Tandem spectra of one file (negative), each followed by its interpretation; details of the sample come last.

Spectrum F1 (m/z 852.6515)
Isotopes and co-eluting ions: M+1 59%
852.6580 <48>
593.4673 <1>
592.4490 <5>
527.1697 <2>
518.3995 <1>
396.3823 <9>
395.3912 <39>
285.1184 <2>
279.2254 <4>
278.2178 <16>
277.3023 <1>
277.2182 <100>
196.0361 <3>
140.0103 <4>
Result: Fragments are those of a phosphatidylethanolamine. Mass fits PE 18:3_26:0, C49H92NO8P, as [M-H]-. RT 376 s. Collision energy 20.
Peak formulas, by exact mass: m/z 277.2182 C18H29O2-; m/z 395.3912 C26H51O2-; m/z 396.3823 C25H50NO2-; m/z 592.4490 C35H63NO4P-; m/z 852.6580 C49H91NO8P- (precursor)

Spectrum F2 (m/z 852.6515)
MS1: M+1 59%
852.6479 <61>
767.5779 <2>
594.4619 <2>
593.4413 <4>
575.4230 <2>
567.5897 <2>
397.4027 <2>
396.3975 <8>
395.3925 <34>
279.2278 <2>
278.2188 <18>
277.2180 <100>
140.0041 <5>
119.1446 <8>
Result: Likely formula C49H92NO8P ([M-H]-, ion C49H91NO8P-). RT 376 s. Collision energy 20.
Peak formulas, by exact mass: m/z 277.2180 C18H29O2-; m/z 852.6479 C49H91NO8P- (precursor)

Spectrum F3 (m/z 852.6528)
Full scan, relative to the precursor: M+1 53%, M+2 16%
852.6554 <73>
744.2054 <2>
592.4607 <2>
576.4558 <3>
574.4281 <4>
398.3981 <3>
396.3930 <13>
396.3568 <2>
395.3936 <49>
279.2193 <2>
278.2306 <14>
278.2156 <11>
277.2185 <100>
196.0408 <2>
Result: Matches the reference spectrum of PE 44:3: C49H92NO8P, ion [M-H]-. Sum composition; the individual chains are not resolved. RT 377 s. Collision energy 20.
Peak formulas, by exact mass: m/z 277.2185 C18H29O2-; m/z 852.6554 C49H91NO8P- (precursor)

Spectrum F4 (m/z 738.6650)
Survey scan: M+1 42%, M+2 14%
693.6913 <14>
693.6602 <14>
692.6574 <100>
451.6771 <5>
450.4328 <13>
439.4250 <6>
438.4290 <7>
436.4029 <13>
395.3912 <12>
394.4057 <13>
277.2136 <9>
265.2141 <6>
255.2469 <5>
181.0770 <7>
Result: Composition C45H88NO6-; not identified further. Class: Sphingolipids. RT 384 s. Collision energy 20.
Peak formulas, by exact mass: m/z 394.4057 C26H52NO-; m/z 395.3912 C26H51O2-; m/z 438.4290 C28H56NO2-; m/z 450.4328 C29H56NO2-; m/z 692.6574 C44H86NO4- loss of CH2O2

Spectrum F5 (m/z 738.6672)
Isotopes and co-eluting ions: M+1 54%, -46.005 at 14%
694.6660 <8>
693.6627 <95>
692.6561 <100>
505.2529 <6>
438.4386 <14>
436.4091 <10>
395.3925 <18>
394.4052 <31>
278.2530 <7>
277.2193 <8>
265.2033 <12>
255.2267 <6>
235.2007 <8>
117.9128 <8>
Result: Composition C45H88NO6-; not identified further. Class: Sphingolipids. RT 384 s. Collision energy 20.
Peak formulas, by exact mass: m/z 265.2033 C13H29O5-; m/z 394.4052 C26H52NO-; m/z 692.6561 C44H86NO4- loss of CH2O2

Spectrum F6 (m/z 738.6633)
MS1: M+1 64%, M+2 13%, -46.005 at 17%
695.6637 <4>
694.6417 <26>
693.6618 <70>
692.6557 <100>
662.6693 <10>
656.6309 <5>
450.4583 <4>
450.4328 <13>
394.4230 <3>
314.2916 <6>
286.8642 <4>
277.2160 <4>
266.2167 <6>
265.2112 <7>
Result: Composition C45H88NO6-; not identified further. Class: Sphingolipids. RT 385 s. Collision energy 20.
Peak formulas, by exact mass: m/z 277.2160 C18H29O2-; m/z 450.4328 C29H56NO2-; m/z 692.6557 C44H86NO4- loss of CH2O2

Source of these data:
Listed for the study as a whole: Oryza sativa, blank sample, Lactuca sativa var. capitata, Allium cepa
MS platform: Waters Xevo G2 Q-Tof
Sample: cultivar: Diner; tissue: leaf, stem; growth med: soil (promix and vermiculite); organism: Cucurbita pepo var. melopepo
Dataset: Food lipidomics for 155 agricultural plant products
